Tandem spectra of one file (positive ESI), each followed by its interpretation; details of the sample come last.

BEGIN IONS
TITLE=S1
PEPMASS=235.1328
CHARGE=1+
235.133 100 C14H19O3+ precursor
57.070 97 C4H9+ loss of C10H10O3
179.070 52 C10H11O3+ loss of C4H8
90.977 36
180.074 13
154.967 13
161.060 11 C10H9O2+ loss of C4H10O
172.978 11
217.122 9 C14H17O2+ loss of H2O
151.076 8 C9H11O2+ loss of C5H8O
END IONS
C14H19O3+; most likely C14H18O3 as [M+H]+. No structure assigned. Confidence 0.96. RT = 4.6 min.
Candidates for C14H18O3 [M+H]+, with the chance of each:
- 7-tert-butyl-5,8-dihydroxy-3,4-dihydro-2H-naphthalen-1-one, CC(C)(C)c1cc(O)c2c(c1O)C(=O)CCC2 (9%)
- 1-(3-acetyl-5-tert-butyl-2-hydroxyphenyl)ethanone, CC(=O)c1cc(C(C)(C)C)cc(C(C)=O)c1O (4%)
- CC(C)(C)c1cc(C(=O)O)c(O)c2c1CCC2 (4%)
- not listed (83%)

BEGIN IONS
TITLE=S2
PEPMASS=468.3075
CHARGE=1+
184.073 100 C5H15NO4P+
104.107 87 C5H14NO+
128.954 19
86.096 13 C5H12N+
468.308 11 C22H47NO7P+ precursor
90.977 9
243.273 7
279.960 7
89.060 7 C4H9O2+
444.354 7
END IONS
Fragments are those of a lysophosphatidylcholine. Mass fits LPC 14:0, C22H46NO7P, as [M+H]+. Branching and the place of the chain on the backbone are not determined. RT = 4.8 min

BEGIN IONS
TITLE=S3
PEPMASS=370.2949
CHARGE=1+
85.028 100 C4H5O2+
370.294 33 C21H40NO4+ precursor
90.977 18
311.222 14 C18H31O4+ loss of C3H9N
209.190 9 C14H25O+ loss of C7H15NO3
60.081 5 C3H10N+
86.032 5
80.948 4
69.070 4
202.068 3
END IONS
Fragments are those of a acylcarnitine. Mass fits CAR 14:1, C21H39NO4, as [M+H]+. RT = 4.8 min

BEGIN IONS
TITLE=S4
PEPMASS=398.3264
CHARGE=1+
85.028 100 C4H5O2+
398.326 36 C23H44NO4+ precursor
60.081 13 C3H10N+
86.032 5
144.102 3
END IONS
acylcarnitine; CAR 16:1; C23H43NO4; [M+H]+. RT = 5.1 min

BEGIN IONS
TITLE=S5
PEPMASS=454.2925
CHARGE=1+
313.273 100 C19H37O3+ loss of C2H8NO4P
314.276 26
71.086 11 C5H11+
90.977 10
57.070 10 C4H9+
95.086 6 C7H11+
85.101 6 C6H13+
109.101 6 C8H13+
81.070 6 C6H9+
83.086 5 C6H11+
END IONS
Fragments are those of a lysophosphatidylethanolamine. Mass fits LPE 16:0, C21H44NO7P, as [M+H]+. RT = 5.2 min

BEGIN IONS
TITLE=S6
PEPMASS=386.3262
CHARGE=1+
85.028 100 C4H5O2+
386.326 50 C22H44NO4+ precursor
60.081 13 C3H10N+
90.977 9
327.253 7 C19H35O4+ loss of C3H9N
190.192 4
368.650 4
95.085 4 C7H11+
245.969 4
152.894 4
END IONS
[M+H]+ of CAR 15:0, C22H43NO4 (rule-based lipid annotation). RT = 5.2 min

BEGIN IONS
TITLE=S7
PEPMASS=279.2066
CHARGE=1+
219.174 100 C15H23O+ loss of CH4N2O
220.177 17
90.977 12
80.948 12
163.112 12 C11H15O+ loss of C5H12N2O
64.978 6
82.945 5
149.023 5
57.070 5 C4H9+
279.207 4 C16H27N2O2+ precursor
END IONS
C16H27N2O2+; most likely C16H26N2O2 as [M+H]+. No structure assigned. Class: Benzene and substituted derivatives. Confidence 0.99. RT = 5.2 min.
Candidates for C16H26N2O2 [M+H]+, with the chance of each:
- (3,5-ditert-butyl-4-hydroxyphenyl)methylurea, CC(C)(C)c1cc(CNC(N)=O)cc(C(C)(C)C)c1O (30%)
- CN(Cc1cc(C(C)(C)C)c(O)c(C(C)(C)C)c1)N=O (in silico) (9%)
- not listed (61%)

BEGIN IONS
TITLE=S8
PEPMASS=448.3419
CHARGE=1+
85.028 100 C4H5O2+
448.342 54 C27H46NO4+ precursor
60.081 29 C3H10N+
95.085 15 C7H11+
93.070 13 C7H9+
81.070 13 C6H9+
67.055 13 C5H7+
79.054 9 C6H7+
121.101 7 C9H13+
107.085 7 C8H11+
END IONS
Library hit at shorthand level: CAR 20:4 | C27H45NO4 | [M+H]+. Belongs to acylcarnitine. RT = 5.2 min

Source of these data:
Organism: Mus sp.
Acquired on: Q Exactive
Material: small intestine lumen contents
Dataset: Mice GI lumen contents
